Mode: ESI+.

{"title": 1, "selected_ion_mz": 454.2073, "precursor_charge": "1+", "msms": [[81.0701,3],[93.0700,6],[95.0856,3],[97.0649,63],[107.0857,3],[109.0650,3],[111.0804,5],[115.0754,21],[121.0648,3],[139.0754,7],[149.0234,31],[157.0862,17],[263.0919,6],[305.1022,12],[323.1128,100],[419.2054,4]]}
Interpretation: Likely formula C22H28O9 ([M+NH4]+, ion C22H32NO9+). Retention 511 s.
Peak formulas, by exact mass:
323.1128 = C16H19O7+
305.1022 = C16H17O6+
263.0919 = C14H15O5+
157.0862 = C8H13O3+
149.0234 = C8H5O3+
139.0754 = C8H11O2+
115.0754 = C6H11O2+
111.0804 = C7H11O+
97.0649 = C6H9O+
93.0700 = C7H9+

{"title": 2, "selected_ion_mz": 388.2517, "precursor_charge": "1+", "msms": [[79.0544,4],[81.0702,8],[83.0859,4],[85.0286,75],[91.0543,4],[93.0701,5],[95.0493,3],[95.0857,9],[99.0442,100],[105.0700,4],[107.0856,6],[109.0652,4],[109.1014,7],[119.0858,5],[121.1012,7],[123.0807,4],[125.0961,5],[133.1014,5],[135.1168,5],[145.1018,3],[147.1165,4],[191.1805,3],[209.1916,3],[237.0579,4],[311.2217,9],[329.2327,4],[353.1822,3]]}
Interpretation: Formula only (level 4): C20H37NO4S, [M+H]+. Retention 510 s.
Peak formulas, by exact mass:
311.2217 = C18H31O4+ (loss of C2H7NS)
135.1168 = C10H15+
133.1014 = C10H13+
125.0961 = C8H13O+
121.1012 = C9H13+
119.0858 = C9H11+
109.1014 = C8H13+
109.0652 = C7H9O+
107.0856 = C8H11+
99.0442 = C5H7O2+
95.0857 = C7H11+
93.0701 = C7H9+
85.0286 = C4H5O2+
81.0702 = C6H9+

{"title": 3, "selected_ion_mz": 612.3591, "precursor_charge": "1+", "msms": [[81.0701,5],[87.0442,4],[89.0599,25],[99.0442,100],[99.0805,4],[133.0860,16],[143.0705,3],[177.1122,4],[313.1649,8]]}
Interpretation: Likely formula C28H50O13 ([M+NH4]+, ion C28H54NO13+). Likely class: Carboxylic acids and derivatives. Retention 514 s.
Peak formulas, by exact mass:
313.1649 = C16H25O6+
133.0860 = C6H13O3+
99.0442 = C5H7O2+
89.0599 = C4H9O2+
87.0442 = C4H7O2+
81.0701 = C6H9+

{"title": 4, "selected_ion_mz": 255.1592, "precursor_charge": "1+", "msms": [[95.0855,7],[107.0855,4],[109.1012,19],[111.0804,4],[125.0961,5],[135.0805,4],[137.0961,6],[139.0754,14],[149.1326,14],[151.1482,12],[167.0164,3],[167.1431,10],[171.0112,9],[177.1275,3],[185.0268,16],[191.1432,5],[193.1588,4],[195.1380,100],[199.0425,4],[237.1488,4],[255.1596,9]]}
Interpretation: Composition C14H23O4+; not identified further. Retention 516 s.
Peak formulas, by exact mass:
255.1596 = C14H23O4+ (precursor)
237.1488 = C14H21O3+ (loss of H2O)
195.1380 = C12H19O2+ (loss of C2H4O2)
193.1588 = C13H21O+ (loss of CH2O3)
191.1432 = C13H19O+ (loss of CH2O2 + H2O)
167.1431 = C11H19O+ (loss of C3H4O3)
151.1482 = C11H19+
149.1326 = C11H17+
139.0754 = C8H11O2+
137.0961 = C9H13O+
135.0805 = C9H11O+
125.0961 = C8H13O+
109.1012 = C8H13+
107.0855 = C8H11+
95.0855 = C7H11+

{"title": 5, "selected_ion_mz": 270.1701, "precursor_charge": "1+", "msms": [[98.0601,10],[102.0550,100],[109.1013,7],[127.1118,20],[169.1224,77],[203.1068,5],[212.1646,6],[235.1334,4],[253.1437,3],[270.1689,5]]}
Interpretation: Likely formula C14H23NO4 ([M+H]+, ion C14H24NO4+). Likely class: Carboxylic acids and derivatives. Retention 506 s.
Peak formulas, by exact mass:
270.1689 = C14H24NO4+ (precursor)
212.1646 = C12H22NO2+ (loss of C2H2O2)
203.1068 = C13H15O2+ (loss of CH9NO2)
169.1224 = C10H17O2+
127.1118 = C8H15O+
109.1013 = C8H13+
102.0550 = C4H8NO2+
98.0601 = C5H8NO+

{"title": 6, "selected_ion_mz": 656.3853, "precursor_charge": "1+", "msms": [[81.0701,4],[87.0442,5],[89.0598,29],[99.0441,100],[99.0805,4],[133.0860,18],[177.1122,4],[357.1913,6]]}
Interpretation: Likely formula C30H54O14 ([M+NH4]+, ion C30H58NO14+). Likely class: Carboxylic acids and derivatives. Retention 512 s.
Peak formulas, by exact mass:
357.1913 = C18H29O7+
133.0860 = C6H13O3+
99.0805 = C6H11O+
99.0441 = C5H7O2+
89.0598 = C4H9O2+
87.0442 = C4H7O2+
81.0701 = C6H9+

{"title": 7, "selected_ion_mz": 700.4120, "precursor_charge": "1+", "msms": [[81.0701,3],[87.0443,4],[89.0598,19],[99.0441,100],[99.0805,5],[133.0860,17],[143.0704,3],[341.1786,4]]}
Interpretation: Likely formula C32H58O15 ([M+NH4]+, ion C32H62NO15+). Likely class: Carboxylic acids and derivatives. Retention 510 s.
Peak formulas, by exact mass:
133.0860 = C6H13O3+
99.0805 = C6H11O+
99.0441 = C5H7O2+
89.0598 = C4H9O2+

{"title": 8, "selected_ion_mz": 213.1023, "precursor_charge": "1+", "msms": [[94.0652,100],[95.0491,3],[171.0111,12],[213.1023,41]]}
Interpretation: C13H12N2O, seen as [M+H]+; assigned to 1,3-Diphenylurea, O=C(Nc1ccccc1)Nc1ccccc1. Likely class: Benzene and substituted derivatives. Retention 511 s.
Ranked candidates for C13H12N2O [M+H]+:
1,3-Diphenylurea, O=C(Nc1ccccc1)Nc1ccccc1, p=95%
none of these, p=5%
Peak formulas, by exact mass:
213.1023 = C13H13N2O+ (precursor)
94.0652 = C6H8N+ (piece *Nc1ccccc1)

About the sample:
Source given for the study: environmental samples
MS platform: Q Exactive
Preparation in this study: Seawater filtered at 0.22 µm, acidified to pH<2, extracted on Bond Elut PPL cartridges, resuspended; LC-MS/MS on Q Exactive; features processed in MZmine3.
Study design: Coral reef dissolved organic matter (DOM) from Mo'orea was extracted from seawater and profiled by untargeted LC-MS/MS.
Setting: coral reef, Mo'orea
Method: Q Exactive LC-MS/MS, PPL extract
Material: seawater DOM (PPL extract)
Dataset: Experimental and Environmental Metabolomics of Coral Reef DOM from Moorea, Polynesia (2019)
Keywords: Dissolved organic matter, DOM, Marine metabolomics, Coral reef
